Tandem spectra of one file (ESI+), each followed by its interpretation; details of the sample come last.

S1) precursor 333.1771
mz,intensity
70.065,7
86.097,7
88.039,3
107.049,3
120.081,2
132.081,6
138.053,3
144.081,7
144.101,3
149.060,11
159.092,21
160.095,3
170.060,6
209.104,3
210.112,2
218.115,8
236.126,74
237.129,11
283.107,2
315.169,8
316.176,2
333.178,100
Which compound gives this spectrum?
Ion C16H26N2NaO4+, likely [M+Na]+ of C16H26N2O4; structure open. Class: Carboxylic acids and derivatives. Estimated probability 0.96. It comes off at 3.0 min.
Peak formulas, by exact mass: 333.178 = C16H26N2NaO4+ precursor; 315.169 = C16H24N2NaO3+; 236.126 = C11H19NNaO3+; 218.115 = C11H17NNaO2+; 170.060 = C11H8NO+; 159.092 = C10H11N2+; 149.060 = C9H9O2+; 144.101 = C7H14NO2+; 144.081 = C10H10N+; 132.081 = C9H10N+; 88.039 = C3H6NO2+; 86.097 = C5H12N+; 70.065 = C4H8N+

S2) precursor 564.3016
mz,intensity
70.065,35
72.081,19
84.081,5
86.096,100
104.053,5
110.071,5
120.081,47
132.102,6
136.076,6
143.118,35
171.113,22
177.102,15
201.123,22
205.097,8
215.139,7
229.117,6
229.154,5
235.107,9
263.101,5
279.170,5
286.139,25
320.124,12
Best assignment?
Ion formula C27H42N5O8+; adduct and structure open. Another ion of the same compound would help confirm this. Estimated probability 0.93. It comes off at 3.0 min.
Peak formulas, by exact mass: 320.124 = C15H18N3O5+; 286.139 = C12H20N3O5+; 279.170 = C15H23N2O3+; 235.107 = C12H15N2O3+; 229.154 = C11H21N2O3+; 229.117 = C10H17N2O4+; 215.139 = C10H19N2O3+; 205.097 = C11H13N2O2+; 201.123 = C9H17N2O3+; 177.102 = C10H13N2O+; 171.113 = C8H15N2O2+; 143.118 = C7H15N2O+; 132.102 = C6H14NO2+; 110.071 = C5H8N3+; 86.096 = C5H12N+; 84.081 = C5H10N+; 72.081 = C4H10N+; 70.065 = C4H8N+

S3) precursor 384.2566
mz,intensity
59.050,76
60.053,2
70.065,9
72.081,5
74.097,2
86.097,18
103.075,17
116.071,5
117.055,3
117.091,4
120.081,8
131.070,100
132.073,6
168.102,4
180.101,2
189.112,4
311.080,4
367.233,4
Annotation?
Ion C17H38NO8+, likely [M+NH4]+ of C17H34O8; structure open. Estimated probability 0.97. It comes off at 3.1 min.
Peak formulas, by exact mass: 367.233 = C17H35O8+; 131.070 = C6H11O3+; 117.091 = C6H13O2+; 103.075 = C5H11O2+; 59.050 = C3H7O+

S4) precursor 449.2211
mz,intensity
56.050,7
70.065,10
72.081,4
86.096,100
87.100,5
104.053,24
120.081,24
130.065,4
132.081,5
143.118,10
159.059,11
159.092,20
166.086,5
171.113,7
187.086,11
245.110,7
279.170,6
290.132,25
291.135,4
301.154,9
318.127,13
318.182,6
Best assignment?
Ion C22H33N4O4S+, likely [M+H]+ of C22H32N4O4S; structure open. Estimated probability 0.93. It comes off at 2.9 min.
Peak formulas, by exact mass: 318.182 = C17H24N3O3+; 318.127 = C16H20N3O2S+; 301.154 = C17H21N2O3+; 290.132 = C15H20N3OS+; 279.170 = C15H23N2O3+; 245.110 = C14H17N2S+; 187.086 = C11H11N2O+; 171.113 = C8H15N2O2+; 166.086 = C9H12NO2+; 159.092 = C10H11N2+; 159.059 = C6H11N2OS+; 143.118 = C7H15N2O+; 132.081 = C9H10N+; 130.065 = C9H8N+; 104.053 = C4H10NS+; 86.096 = C5H12N+; 72.081 = C4H10N+; 70.065 = C4H8N+; 56.050 = C3H6N+

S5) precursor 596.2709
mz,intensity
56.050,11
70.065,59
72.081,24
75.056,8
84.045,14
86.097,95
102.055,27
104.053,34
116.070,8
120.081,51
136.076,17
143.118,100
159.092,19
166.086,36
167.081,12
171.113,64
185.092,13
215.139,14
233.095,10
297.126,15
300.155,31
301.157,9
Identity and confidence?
Ion formula C27H42N5O8S+; adduct and structure open. Class: Polypeptides. Estimated probability 0.98. It comes off at 2.8 min.
Peak formulas, by exact mass: 300.155 = C13H22N3O5+; 215.139 = C10H19N2O3+; 185.092 = C8H13N2O3+; 171.113 = C8H15N2O2+; 167.081 = C8H11N2O2+; 166.086 = C9H12NO2+; 159.092 = C10H11N2+; 143.118 = C7H15N2O+; 116.070 = C5H10NO2+; 104.053 = C4H10NS+; 102.055 = C4H8NO2+; 86.097 = C5H12N+; 84.045 = C4H6NO+; 75.056 = C2H7N2O+; 72.081 = C4H10N+; 70.065 = C4H8N+; 56.050 = C3H6N+

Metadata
Source: Mus musculus
Instrument: Q Exactive
Material: feces
Strain: C57BL/6N
Method: C18 UHPLC, Q Exactive, positive mode
Study: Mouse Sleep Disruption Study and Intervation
